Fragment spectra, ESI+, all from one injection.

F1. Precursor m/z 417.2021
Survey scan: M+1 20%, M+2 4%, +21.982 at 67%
strong (>30%): 210.1279 [C15H16N+] 273.1600 [C16H21N2O2+] 315.1702 [C18H23N2O3+] 373.1763 [C20H25N2O5+ loss of C2H4O]
medium (5-30%): 84.0813 [C5H10N+] 236.1082 [C16H14NO+] 268.1335 [C17H18NO2+] 355.1652 [C20H23N2O4+ loss of C2H6O2]
weak (<5%): 61.9160 102.0909 109.1009 130.0864 143.0859 144.0809 159.1151 160.0725 167.0700 181.0497 191.0704 [C11H11O3+] 210.1508 222.1282 224.1454 228.1388 249.7635 250.1221 [C17H16NO+] 254.1182 266.1533 285.1606 297.1609 [C18H21N2O2+] 311.0891 327.1697 341.1519 369.9913 399.2087 399.3263
Result: The ion is C22H29N2O6+. Observed at 13.0 min. CE 30.

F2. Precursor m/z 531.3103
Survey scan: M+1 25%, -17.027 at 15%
strong (>30%): 126.0219 [C2H8NO3S+] 478.2622 [C26H40NO5S+ loss of 2 H2O + NH3] 496.2731 [C26H42NO6S+ loss of H2O + NH3]
medium (5-30%): 159.1166 [C12H15+] 208.0637 [C7H14NO4S+] 209.0703 [C13H9N2O+] 317.2257 335.2375 353.2473 460.2501 [C23H40O7S+•] 514.2830 [C26H44NO7S+ loss of NH3]
weak (<5%): 177.1277 201.0688 265.3092 335.0733 513.2916
Result: Likely formula C26H43NO7S ([M+NH4]+, ion C26H47N2O7S+). Likely class: Steroids and steroid derivatives. Observed at 13.0 min. CE 30.
Structure candidates for C26H43NO7S [M+NH4]+, most likely first: CC(CCC(=O)NCCS(=O)(=O)O)C1CCC2C3C(=O)C(O)C4CC(O)CCC4(C)C3CCC12C (in silico), p=0.14 | 7-oxo-taurodeoxycholate, CC(CCC(=O)NCCS(=O)(=O)O)C1CCC2C3C(=O)CC4CC(O)CCC4(C)C3CC(O)C12C, p=0.14 | not listed, p=0.72

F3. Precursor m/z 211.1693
strong (>30%): 81.0704 [C6H9+] 123.0805 [C8H11O+ loss of C5H12O] 147.1168 [C11H15+ loss of C2H8O2] 153.0910 [C9H13O2+ loss of C4H10] 193.1589 [C13H21O+ loss of H2O]
medium (5-30%): 55.0545 [C4H7+] 67.0541 [C5H7+] 69.0699 [C5H9+] 71.0491 [C4H7O+] 79.0543 [C6H7+] 83.0494 [C5H7O+] 83.0859 [C6H11+] 91.0544 [C7H7+] 93.0699 [C7H9+] 95.0856 [C7H11+] 97.0648 [C6H9O+] 105.0700 [C8H9+] 107.0854 [C8H11+] 109.0647 [C7H9O+] 109.1010 [C8H13+] 111.0441 [C6H7O2+] 119.0853 121.1012 [C9H13+ loss of C4H10O2] 123.1169 [C9H15+ loss of C4H8O2] 125.0962 [C8H13O+ loss of C5H10O] 127.0751 [C7H11O2+ loss of C6H12] 133.1010 [C10H13+ loss of C3H10O2] 137.0960 [C9H13O+ loss of C4H10O] 151.1118 [C10H15O+ loss of C3H8O] 157.1012 165.1274 [C11H17O+ loss of C2H6O] 175.1111 175.1483 [C13H19+ loss of 2 H2O] 193.1237 211.1664
weak (<5%): 85.0651 [C5H9O+]
Result: The ion is C13H23O2+. Observed at 13.0 min. CE 30.

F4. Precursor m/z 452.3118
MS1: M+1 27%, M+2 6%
strong (>30%): 452.3119 [C24H42N3O5+ (precursor)]
medium (5-30%): 110.0712 [C5H8N3+] 156.0769 [C6H10N3O2+] 406.3067 [C23H40N3O3+ loss of CH2O2]
weak (<5%): 67.0541 69.0697 [C5H9+] 81.0704 83.0608 [C4H7N2+] 93.0446 93.0704 95.0607 [C5H7N2+] 95.0856 97.1011 107.0851 109.1009 [C8H13+] 112.0871 [C5H10N3+] 113.0719 [C5H9N2O+] 388.2974 406.3687 407.2940 408.3219 [C23H42N3O3+ loss of CO2]
Result: Likely formula C24H41N3O5 ([M+H]+, ion C24H42N3O5+). Likely class: Carboxylic acids and derivatives. Observed at 13.1 min. CE 30.
Structure candidates for C24H41N3O5 [M+H]+, most likely first: O=C(O)CCCCCCCCCCCCCCCCC(=O)NC(Cc1cnc[nH]1)C(=O)O (in silico), p=0.09 | O=C(CCCCCCCC1OC1CCCCCCCCO)NC(Cc1cnc[nH]1)C(=O)O (in silico), p=0.05 | not listed, p=0.86

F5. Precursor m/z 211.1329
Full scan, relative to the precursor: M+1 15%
strong (>30%): 123.0805 [C8H11O+ loss of C4H8O2] 153.0911 [C9H13O2+ loss of C3H6O] 211.1328 [C12H19O3+ (precursor)]
medium (5-30%): 111.0439 [C6H7O2+] 151.1115 [C10H15O+ loss of C2H4O2] 165.1275 [C11H17O+ loss of CH2O2] 193.1232 [C12H17O2+ loss of H2O] 193.1592
weak (<5%): 57.0026 67.0543 69.0698 [C5H9+] 71.0493 [C4H7O+] 79.0546 81.0701 [C6H9+] 83.0498 93.0704 95.0490 95.0858 [C7H11+] 97.0648 99.0803 107.0855 109.1009 [C8H13+] 111.0798 113.0595 [C6H9O2+ loss of C6H10O] 119.0857 123.1165 125.0964 [C8H13O+ loss of C4H6O2] 127.0755 133.1010 135.1167 137.0960 [C9H13O+ loss of C3H6O2] 139.0753 141.0910 [C8H13O2+ loss of C4H6O] 147.1177 169.1220 175.1479
Result: The ion is C12H19O3+. Observed at 13.1 min. CE 30.

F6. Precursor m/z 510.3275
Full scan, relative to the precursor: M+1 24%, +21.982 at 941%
strong (>30%): 195.1380 [C12H19O2+] 277.2161 [C18H29O2+] 295.2261
medium (5-30%): 69.0702 [C5H9+] 71.0856 [C5H11+] 81.0704 [C6H9+] 85.0290 [C4H5O2+] 91.0546 [C7H7+] 93.0699 [C7H9+] 95.0859 [C7H11+] 97.0289 [C5H5O2+] 97.1014 [C7H13+] 99.0805 [C6H11O+] 107.0858 [C8H11+] 125.0961 [C8H13O+] 127.0392 [C6H7O3+] 133.1013 [C10H13+] 135.1171 [C10H15+] 151.1121 [C10H15O+] 155.1079 156.0329 161.1326 [C12H17+] 163.1127 [C11H15O+] 179.1439 [C12H19O+] 189.1122 [C9H17O4+] 213.1489 [C12H21O3+] 249.1485 [C15H21O3+] 259.2046 285.1714 303.1591 321.1704 337.2526 339.1830 357.1888 393.0079 492.2777
Result: Likely formula C24H44O10 ([M+NH4]+, ion C24H48NO10+). Observed at 13.1 min. CE 30.

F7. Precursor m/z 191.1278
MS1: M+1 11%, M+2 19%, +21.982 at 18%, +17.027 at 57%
strong (>30%): 73.0284 [C3H5O2+]
medium (5-30%): 57.0701 [C4H9+] 59.0494 [C3H7O+] 105.9629 139.9821 167.9770
weak (<5%): 55.0545 83.0861 105.0698 116.9658 145.1012 149.9527
Result: Likely formula C9H18O4 ([M+H]+, ion C9H19O4+). Observed at 13.1 min. CE 30.
Structure candidates for C9H18O4 [M+H]+, most likely first: 2-(2-butoxyethoxy)ethyl formate, CCCCOCCOCCOC=O, p=0.13 | not listed, p=0.87

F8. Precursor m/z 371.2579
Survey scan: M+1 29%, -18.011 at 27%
strong (>30%): 335.2361 [C24H31O+ loss of 2 H2O] 353.2472 [C24H33O2+ loss of H2O] 371.2585 [C24H35O3+ (precursor)]
medium (5-30%): 81.0702 [C6H9+] 93.0700 [C7H9+] 95.0857 [C7H11+] 145.1014 [C11H13+] 147.1172 [C11H15+] 157.1011 [C12H13+] 159.1168 [C12H15+] 185.1324 [C14H17+] 197.1329 [C15H17+] 199.1485 [C15H19+] 211.1484 [C16H19+] 213.1643 [C16H21+] 252.1869 253.1951 [C19H25+] 270.1973 [C19H26O+•] 271.2062 [C19H27O+] 317.2263 [C24H29+ loss of 3 H2O] 325.2529 [C23H33O+ loss of CH2O2]
weak (<5%): 101.0597 [C5H9O2+] 105.0695 107.0852 [C8H11+] 109.1012 [C8H13+] 119.0859 121.1010 [C9H13+] 123.0805 [C8H11O+] 171.1166 [C13H15+] 209.1323 [C16H17+] 225.1636 239.1797 [C18H23+] 253.1604 255.1746 271.1719 307.2414 [C23H31+ loss of CH2O2 + H2O]
Result: The ion is C24H35O3+. Likely class: Steroids and steroid derivatives. May be an in-source fragment. Observed at 13.1 min. CE 30.

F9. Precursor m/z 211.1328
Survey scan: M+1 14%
strong (>30%): 123.0804 [C8H11O+ loss of C4H8O2] 153.0910 [C9H13O2+ loss of C3H6O] 211.1328 [C12H19O3+ (precursor)]
medium (5-30%): 111.0440 [C6H7O2+] 165.1274 [C11H17O+ loss of CH2O2]
weak (<5%): 71.0492 [C4H7O+] 95.0859 99.0803 107.0853 109.1010 111.0800 113.0593 123.1169 125.0960 [C8H13O+ loss of C4H6O2] 127.0754 141.0910 [C8H13O2+ loss of C4H6O] 151.1118 [C10H15O+ loss of C2H4O2] 169.1219 193.1225 [C12H17O2+ loss of H2O]
Result: The ion is C12H19O3+. Observed at 13.1 min. CE 30.

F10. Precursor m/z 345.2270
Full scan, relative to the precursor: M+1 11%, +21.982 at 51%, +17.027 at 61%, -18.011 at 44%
strong (>30%): 81.0703 [C6H9+] 121.1014 [C9H13+] 189.1128 [C9H17O4+] 273.1844 [C18H25O2+ loss of H8O4] 291.1948 [C18H27O3+ loss of 3 H2O] 309.2060 [C18H29O4+ loss of 2 H2O]
medium (5-30%): 79.0545 [C6H7+] 84.0814 93.0704 [C7H9+] 95.0859 [C7H11+] 97.1016 [C7H13+] 107.0852 [C8H11+] 109.1016 [C8H13+] 119.0859 [C9H11+] 125.0962 [C8H13O+] 137.0966 [C9H13O+] 139.1114 [C9H15O+] 149.0966 [C10H13O+] 203.1278 [C10H19O4+] 211.1321 [C12H19O3+] 252.1677 255.1757 263.2037 327.2188
Result: Formula only (level 4): C18H32O6, [M+H]+. Observed at 13.1 min. CE 30.

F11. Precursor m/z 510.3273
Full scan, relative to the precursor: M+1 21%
strong (>30%): 277.2162 [C18H29O2+] 295.2274 303.1595
medium (5-30%): 67.0544 [C5H7+] 69.0336 [C4H5O+] 71.0855 [C5H11+] 81.0704 [C6H9+] 83.0858 [C6H11+] 85.0287 [C4H5O2+] 93.0699 [C7H9+] 95.0860 [C7H11+] 97.1015 [C7H13+] 99.0805 [C6H11O+] 107.0853 [C8H11+] 109.1008 [C8H13+] 125.0962 [C8H13O+] 127.0389 [C6H7O3+] 151.1121 [C10H15O+] 155.1070 [C9H15O2+] 156.0767 161.1323 [C12H17+] 171.1024 [C9H15O3+] 173.1166 [C9H17O3+] 179.1433 [C12H19O+] 189.1122 [C9H17O4+] 193.1236 195.1378 [C12H19O2+] 209.7879 213.1489 [C12H21O3+] 249.1492 [C15H21O3+] 275.1640 [C17H23O3+] 277.2486 285.1715 321.1685 339.1809 510.3225 [C24H48NO10+ (precursor)]
Result: Likely formula C24H44O10 ([M+NH4]+, ion C24H48NO10+). Observed at 13.1 min. CE 30.

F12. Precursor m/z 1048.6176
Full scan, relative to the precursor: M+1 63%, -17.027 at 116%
strong (>30%): 462.2670 480.2776 [C26H42NO5S+] 498.2884 [C26H44NO6S+]
medium (5-30%): 126.0219 [C2H8NO3S+] 209.1319 227.1426 [C16H19O+] 319.2416 337.2523 516.2985 1031.5892 [C52H91N2O14S2+ loss of NH3]
weak (<5%): 86.0966 129.1022 135.1164 159.1175 161.1318 185.1319 199.1479 208.0630 211.1484 213.1635 223.1487 225.1640 227.1793 229.1593 237.1641 241.1587 243.1733 293.2262 354.1740 355.2635 366.1741 368.1903 462.1905 533.3256 560.2608 1013.5741
Result: The ion is C52H94N3O14S2+. This ion alone may not settle the call. Observed at 13.2 min. CE 30.

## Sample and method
Instrument: Thermo Q Exactive Orbitrap
Run type: pooled QC
Sample: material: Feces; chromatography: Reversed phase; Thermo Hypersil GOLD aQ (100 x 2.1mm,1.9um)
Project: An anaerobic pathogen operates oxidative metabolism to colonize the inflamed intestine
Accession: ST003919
